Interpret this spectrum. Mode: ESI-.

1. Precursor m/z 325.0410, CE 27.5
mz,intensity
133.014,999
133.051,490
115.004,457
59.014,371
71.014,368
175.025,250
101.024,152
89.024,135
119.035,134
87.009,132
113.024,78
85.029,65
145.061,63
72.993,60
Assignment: Ion C10H13O12-; neutral C10H14O12, RDBE 4; structure open.

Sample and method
Organism listed for the study: Pleuropterus multiflorus
Mass spectrometer: Q Exactive
Data set: Reference metabolome of Pleuropterus multiflorus, several tissues, redundant spectra removed
